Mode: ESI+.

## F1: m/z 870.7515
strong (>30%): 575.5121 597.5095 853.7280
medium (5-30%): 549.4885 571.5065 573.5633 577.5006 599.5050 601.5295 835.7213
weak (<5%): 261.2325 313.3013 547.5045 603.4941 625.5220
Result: The ion is C55H100NO6+. Class: Glycerolipids. (p = 1.00). Elutes at 1612 s.

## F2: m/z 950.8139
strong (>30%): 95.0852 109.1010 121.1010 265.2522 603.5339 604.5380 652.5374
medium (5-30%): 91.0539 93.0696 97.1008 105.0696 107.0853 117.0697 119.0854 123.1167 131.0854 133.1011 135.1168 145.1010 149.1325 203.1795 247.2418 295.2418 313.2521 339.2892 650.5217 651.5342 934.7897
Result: Lipid: TG 58:7 (C61H104O6, [M+NH4]+). Sum composition; the individual chains are not resolved. Elutes at 1656 s.

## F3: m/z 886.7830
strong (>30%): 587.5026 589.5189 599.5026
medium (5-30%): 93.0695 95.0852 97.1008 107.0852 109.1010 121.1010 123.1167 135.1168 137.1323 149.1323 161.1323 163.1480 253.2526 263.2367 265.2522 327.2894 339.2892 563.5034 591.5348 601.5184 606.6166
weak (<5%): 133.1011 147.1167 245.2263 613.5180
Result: Level 3: TG 53:4 | C56H100O6 | [M+NH4]+. Only the total of carbons and double bonds is known. Elutes at 1647 s.

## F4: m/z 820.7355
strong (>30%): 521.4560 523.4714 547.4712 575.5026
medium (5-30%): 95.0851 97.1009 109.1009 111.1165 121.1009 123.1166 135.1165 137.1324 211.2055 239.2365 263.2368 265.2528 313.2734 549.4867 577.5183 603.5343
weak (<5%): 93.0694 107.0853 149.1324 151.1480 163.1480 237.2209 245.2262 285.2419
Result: [M+NH4]+ of TG 48:2, C51H94O6 (rule-based lipid annotation). Only the total of carbons and double bonds is known. Elutes at 1626 s.

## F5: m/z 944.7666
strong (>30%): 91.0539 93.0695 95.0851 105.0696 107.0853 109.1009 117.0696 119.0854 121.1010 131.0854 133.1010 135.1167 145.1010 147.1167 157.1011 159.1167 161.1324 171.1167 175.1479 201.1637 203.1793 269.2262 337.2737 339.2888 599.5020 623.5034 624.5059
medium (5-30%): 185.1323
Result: Ion formula probably C61H102NO6+. Elutes at 1586 s.

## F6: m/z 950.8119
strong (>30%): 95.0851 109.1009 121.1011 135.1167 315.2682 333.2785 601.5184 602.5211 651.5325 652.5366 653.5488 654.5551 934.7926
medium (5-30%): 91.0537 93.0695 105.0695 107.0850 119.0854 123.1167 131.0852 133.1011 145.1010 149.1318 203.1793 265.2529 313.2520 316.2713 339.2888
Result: triacylglycerol; TG 58:7; C61H104O6; [M+NH4]+. Elutes at 1641 s.

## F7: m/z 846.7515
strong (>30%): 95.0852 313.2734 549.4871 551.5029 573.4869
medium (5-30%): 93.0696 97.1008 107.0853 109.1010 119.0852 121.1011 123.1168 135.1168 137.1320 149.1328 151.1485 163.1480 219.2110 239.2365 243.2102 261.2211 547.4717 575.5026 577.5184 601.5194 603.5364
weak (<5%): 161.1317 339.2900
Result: triacylglycerol; TG 50:3; C53H96O6; [M+NH4]+. Sum composition; the individual chains are not resolved. Elutes at 1636 s.

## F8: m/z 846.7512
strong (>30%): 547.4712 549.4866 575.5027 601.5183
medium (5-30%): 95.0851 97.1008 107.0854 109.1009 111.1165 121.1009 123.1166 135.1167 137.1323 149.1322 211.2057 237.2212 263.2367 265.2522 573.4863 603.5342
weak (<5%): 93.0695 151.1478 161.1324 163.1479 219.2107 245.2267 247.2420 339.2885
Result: [M+NH4]+ of TG 50:3, C53H96O6 (rule-based lipid annotation). Only the total of carbons and double bonds is known. Elutes at 1619 s.

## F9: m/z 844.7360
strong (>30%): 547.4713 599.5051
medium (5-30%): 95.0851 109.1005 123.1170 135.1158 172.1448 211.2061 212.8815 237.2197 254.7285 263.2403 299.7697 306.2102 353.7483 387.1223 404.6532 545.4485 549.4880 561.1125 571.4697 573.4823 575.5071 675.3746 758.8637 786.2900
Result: Lipid: TG 50:4 (C53H94O6, [M+NH4]+). Elutes at 1600 s.

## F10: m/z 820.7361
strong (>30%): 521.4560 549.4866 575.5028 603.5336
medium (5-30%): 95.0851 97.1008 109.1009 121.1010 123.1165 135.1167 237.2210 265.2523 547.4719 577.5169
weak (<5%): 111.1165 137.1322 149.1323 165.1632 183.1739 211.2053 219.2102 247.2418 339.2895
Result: Lipid: TG 48:2 (C51H94O6, [M+NH4]+). Elutes at 1617 s.

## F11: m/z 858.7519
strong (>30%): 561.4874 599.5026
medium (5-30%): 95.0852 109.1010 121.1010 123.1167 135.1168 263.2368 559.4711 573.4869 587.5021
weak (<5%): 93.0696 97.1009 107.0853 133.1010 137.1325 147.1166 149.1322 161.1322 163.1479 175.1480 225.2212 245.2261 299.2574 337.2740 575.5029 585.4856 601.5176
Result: [M+NH4]+ of TG 51:4, C54H96O6 (rule-based lipid annotation). Sum composition; the individual chains are not resolved. Elutes at 1611 s.

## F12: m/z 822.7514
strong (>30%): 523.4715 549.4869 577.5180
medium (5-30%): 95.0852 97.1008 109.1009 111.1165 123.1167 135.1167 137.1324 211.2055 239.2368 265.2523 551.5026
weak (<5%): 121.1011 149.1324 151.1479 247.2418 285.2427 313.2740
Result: triacylglycerol; TG 48:1; C51H96O6; [M+NH4]+. Sum composition; the individual chains are not resolved. Elutes at 1648 s.

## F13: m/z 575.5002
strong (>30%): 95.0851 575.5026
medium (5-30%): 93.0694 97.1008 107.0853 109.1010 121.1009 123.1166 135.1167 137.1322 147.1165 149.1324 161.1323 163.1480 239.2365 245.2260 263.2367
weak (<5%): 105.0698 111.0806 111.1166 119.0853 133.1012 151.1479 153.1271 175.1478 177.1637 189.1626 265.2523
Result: Likely formula C37H68O5 ([M+H-H2O]+, ion C37H67O4+). Class: Glycerolipids. (p = 0.95). Elutes at 1653 s.

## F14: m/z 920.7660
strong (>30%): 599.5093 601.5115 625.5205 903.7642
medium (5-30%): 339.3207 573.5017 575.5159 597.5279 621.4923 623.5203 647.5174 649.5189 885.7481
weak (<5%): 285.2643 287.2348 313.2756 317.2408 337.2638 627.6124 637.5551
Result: The ion is C59H102NO6+. Class: Glycerolipids. (p = 0.95). Elutes at 1601 s.

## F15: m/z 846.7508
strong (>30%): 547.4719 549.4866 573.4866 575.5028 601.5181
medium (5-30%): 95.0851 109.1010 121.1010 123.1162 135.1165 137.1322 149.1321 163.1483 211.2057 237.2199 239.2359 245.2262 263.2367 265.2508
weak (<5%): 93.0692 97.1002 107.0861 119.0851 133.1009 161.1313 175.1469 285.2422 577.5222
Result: Level 3: TG 50:3 | C53H96O6 | [M+NH4]+. Elutes at 1628 s.

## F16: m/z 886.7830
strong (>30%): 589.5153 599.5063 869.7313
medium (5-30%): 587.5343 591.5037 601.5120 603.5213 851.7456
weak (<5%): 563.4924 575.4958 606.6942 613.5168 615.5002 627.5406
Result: [M+NH4]+ of TG 53:4, C56H100O6 (rule-based lipid annotation). Sum composition; the individual chains are not resolved. Elutes at 1648 s.

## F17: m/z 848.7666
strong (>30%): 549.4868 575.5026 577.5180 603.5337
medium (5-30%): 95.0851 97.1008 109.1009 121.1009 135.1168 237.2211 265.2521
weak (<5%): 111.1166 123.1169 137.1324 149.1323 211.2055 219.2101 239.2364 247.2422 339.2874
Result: Lipid: TG 50:2 (C53H98O6, [M+NH4]+). Sum composition; the individual chains are not resolved. Elutes at 1646 s.

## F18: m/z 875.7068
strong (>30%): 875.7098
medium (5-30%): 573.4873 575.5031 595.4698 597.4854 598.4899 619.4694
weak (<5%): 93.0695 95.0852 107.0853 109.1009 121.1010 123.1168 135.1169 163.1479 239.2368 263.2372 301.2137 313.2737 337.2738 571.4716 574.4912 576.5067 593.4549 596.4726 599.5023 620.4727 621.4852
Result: Likely formula C55H96O6 ([M+Na]+, ion C55H96NaO6+). Class: Glycerolipids. (p = 0.98). Elutes at 1608 s.

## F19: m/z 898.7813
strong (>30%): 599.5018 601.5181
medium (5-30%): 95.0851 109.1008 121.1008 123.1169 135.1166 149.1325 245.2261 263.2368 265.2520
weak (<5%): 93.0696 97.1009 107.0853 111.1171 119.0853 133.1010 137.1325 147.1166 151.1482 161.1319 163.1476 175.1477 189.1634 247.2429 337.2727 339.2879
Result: Lipid: TG 54:5 (C57H100O6, [M+NH4]+). Elutes at 1627 s.

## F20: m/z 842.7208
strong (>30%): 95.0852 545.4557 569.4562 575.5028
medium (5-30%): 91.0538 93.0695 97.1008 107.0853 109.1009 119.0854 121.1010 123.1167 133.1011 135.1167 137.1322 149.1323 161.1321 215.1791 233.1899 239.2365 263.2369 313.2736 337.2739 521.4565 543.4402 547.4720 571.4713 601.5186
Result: Level 3: TG 50:5 | C53H92O6 | [M+NH4]+. Elutes at 1587 s.

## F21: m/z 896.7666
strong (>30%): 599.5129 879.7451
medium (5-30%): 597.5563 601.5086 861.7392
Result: The ion is C57H102NO6+. Class: Glycerolipids. (p = 1.00). Elutes at 1605 s.

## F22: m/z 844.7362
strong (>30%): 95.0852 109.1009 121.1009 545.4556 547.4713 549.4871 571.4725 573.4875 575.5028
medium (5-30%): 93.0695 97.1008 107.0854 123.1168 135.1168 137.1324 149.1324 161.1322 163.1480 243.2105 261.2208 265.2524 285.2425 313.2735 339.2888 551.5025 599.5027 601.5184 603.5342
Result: Lipid: TG 50:4 (C53H94O6, [M+NH4]+). Elutes at 1610 s.

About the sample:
Organism or sample type: Homo sapiens
Material: plasma
Method: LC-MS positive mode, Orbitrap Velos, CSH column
Extract: modified Folch chloroform/methanol
Title: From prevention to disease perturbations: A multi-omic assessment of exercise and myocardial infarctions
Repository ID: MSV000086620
